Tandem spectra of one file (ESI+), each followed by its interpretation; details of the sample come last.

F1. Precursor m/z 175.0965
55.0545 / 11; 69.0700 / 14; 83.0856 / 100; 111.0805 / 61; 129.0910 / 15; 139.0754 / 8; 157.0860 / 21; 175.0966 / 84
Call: Composition C8H15O4+; not identified further. Confidence 1.00. Retention 697 s.

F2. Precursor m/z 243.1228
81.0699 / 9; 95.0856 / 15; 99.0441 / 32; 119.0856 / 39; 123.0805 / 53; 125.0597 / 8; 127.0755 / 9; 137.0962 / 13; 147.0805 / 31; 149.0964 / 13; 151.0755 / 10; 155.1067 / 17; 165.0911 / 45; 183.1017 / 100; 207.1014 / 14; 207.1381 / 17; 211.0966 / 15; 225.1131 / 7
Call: Likely formula C12H18O5 ([M+H]+, ion C12H19O5+). Confidence 0.86. Retention 739 s.

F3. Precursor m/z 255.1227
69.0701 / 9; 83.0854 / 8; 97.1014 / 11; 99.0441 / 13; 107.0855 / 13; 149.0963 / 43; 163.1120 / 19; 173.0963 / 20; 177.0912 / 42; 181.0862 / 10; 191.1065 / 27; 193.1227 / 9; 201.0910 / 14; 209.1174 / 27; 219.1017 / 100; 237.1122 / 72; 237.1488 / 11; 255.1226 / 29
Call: Composition C13H19O5+; not identified further. Confidence 1.00. Retention 737 s.

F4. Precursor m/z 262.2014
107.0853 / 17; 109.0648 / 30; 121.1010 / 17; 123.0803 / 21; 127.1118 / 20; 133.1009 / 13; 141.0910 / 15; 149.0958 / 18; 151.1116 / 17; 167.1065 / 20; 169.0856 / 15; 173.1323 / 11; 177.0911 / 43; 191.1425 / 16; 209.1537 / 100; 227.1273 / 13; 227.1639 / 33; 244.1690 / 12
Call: Likely formula C13H24O4 ([M+NH4]+, ion C13H28NO4+). Confidence 0.96. Retention 694 s.

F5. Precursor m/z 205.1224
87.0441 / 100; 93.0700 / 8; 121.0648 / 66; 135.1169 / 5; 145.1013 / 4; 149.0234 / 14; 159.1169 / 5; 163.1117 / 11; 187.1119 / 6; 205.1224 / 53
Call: Composition C13H17O2+; not identified further. Confidence 0.99. Retention 739 s.

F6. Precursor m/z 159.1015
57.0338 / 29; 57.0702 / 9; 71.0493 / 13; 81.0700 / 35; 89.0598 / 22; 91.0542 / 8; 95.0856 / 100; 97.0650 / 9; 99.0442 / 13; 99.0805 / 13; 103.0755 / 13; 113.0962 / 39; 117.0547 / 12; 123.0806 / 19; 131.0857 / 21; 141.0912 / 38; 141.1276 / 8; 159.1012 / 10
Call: Likely formula C8H14O3 ([M+H]+, ion C8H15O3+). Confidence 0.99. Retention 703 s.

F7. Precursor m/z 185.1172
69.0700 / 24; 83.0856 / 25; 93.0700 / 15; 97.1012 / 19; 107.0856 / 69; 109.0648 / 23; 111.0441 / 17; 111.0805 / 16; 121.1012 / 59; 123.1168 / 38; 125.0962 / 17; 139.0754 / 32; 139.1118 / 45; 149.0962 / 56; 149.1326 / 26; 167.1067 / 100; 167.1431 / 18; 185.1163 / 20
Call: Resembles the [M+H]+ spectrum of Loliolide (CC1(C)CC(O)CC2(C)OC(=O)C=C12, m/z 197.1172); the precursor differs by -C. (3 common, 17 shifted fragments) So [M+H]+ of C10H16O3. Treat the relationship as a lead only. Retention 715 s.

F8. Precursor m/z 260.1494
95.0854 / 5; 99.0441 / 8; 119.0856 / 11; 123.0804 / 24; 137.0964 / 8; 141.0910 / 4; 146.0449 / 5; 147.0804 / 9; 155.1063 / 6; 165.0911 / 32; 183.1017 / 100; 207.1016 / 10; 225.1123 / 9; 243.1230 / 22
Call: Composition C12H22NO5+; not identified further. Confidence 1.00. Retention 733 s.

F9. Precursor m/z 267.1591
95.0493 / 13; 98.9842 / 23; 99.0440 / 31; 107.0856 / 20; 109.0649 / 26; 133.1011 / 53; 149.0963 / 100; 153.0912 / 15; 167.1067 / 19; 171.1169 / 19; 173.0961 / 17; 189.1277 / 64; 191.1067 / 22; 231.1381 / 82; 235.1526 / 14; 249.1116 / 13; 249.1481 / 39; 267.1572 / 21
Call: Composition C15H23O4+; not identified further. Confidence 1.00. Retention 731 s.

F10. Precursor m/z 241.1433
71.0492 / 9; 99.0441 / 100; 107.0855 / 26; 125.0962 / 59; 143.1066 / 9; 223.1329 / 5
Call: Likely formula C13H20O4 ([M+H]+, ion C13H21O4+). Confidence 0.83. Retention 718 s.
Possible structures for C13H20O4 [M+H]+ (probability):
  6,6-dimethylundecane-2,5,7,10-tetrone, CC(=O)CCC(=O)C(C)(C)C(=O)CCC(C)=O (in silico) (13%)
  tridecane-2,5,9,12-tetrone, CC(=O)CCC(=O)CCCC(=O)CCC(C)=O (8%)
  CC12CCC3(OO1)C(C)(C)CCC(=O)C3(C)O2 (3%)
  none of these (76%)

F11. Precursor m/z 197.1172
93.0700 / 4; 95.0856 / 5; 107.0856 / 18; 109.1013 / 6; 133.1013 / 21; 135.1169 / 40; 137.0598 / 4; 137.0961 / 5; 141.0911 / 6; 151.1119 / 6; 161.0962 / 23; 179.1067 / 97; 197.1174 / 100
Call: Neutral formula C11H16O3 ([M+H]+); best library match Loliolide, SMILES CC1(C)CC(O)CC2(C)OC(=O)C=C12. Retention 733 s.

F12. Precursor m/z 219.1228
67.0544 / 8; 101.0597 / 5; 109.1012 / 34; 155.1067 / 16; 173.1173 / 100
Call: Likely formula C10H18O5 ([M+H]+, ion C10H19O5+). Confidence 0.97. Retention 740 s.
Possible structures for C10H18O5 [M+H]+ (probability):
  2-Hydroxydecanedioic acid, O=C(O)CCCCCCCC(O)C(=O)O (44%)
  none of these (56%)

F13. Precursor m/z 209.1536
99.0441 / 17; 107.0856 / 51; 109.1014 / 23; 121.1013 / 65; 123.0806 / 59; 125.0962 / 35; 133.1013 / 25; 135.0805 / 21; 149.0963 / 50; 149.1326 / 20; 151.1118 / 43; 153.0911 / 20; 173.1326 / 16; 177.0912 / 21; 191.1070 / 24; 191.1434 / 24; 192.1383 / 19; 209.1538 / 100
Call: Composition C13H21O2+; not identified further. Confidence 1.00. Retention 692 s.

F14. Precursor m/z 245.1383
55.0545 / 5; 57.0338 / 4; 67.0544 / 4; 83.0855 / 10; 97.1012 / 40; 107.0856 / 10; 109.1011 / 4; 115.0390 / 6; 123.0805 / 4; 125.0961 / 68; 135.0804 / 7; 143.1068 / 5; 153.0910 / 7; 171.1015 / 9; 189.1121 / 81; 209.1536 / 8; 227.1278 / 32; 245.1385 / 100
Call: Composition C12H21O5+; not identified further. Confidence 1.00. Retention 716 s.

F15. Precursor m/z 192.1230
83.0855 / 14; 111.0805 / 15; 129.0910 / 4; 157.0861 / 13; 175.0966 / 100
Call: Composition C8H18NO4+; not identified further. Likely class: Fatty Acyls. Confidence 1.00. Retention 698 s.

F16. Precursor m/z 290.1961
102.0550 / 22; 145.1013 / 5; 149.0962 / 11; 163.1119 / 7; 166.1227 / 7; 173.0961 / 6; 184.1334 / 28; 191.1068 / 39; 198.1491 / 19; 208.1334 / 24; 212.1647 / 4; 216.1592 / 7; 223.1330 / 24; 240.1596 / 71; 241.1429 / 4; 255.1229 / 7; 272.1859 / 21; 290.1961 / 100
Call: Likely formula C14H27NO5 ([M+H]+, ion C14H28NO5+). Confidence 0.87. Retention 712 s.

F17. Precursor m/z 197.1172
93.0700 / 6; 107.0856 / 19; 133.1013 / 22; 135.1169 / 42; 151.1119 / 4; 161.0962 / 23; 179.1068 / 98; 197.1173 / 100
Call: Putatively Loliolide (C11H16O3, [M+H]+): CC1(C)CC(O)CC2(C)OC(=O)C=C12. Retention 712 s.

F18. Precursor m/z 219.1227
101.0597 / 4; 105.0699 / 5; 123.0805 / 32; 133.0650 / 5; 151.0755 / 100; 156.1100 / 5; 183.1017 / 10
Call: Likely formula C10H18O5 ([M+H]+, ion C10H19O5+). Likely class: Hydroxy acids and derivatives. Confidence 0.98. Retention 719 s.

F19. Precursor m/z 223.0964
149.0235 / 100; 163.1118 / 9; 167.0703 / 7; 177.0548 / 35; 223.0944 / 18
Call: Composition C12H15O4+; not identified further. Confidence 1.00. Retention 720 s.

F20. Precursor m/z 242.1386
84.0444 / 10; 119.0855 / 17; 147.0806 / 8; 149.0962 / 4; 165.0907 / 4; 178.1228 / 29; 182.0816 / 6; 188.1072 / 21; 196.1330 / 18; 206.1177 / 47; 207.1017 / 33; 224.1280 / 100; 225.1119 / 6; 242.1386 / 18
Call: Likely formula C12H19NO4 ([M+H]+, ion C12H20NO4+). Confidence 0.75. Retention 707 s.

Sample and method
Listed for the study as a whole: Synechococcus, environmental samples
MS platform: Q Exactive HF
Preparation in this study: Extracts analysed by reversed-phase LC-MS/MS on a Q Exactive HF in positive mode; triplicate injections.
Material: algae extract
Method: positive mode LC-MS/MS, Q Exactive HF
Dataset: DOM Interlab-LCMS 2021 - Lab24
Repository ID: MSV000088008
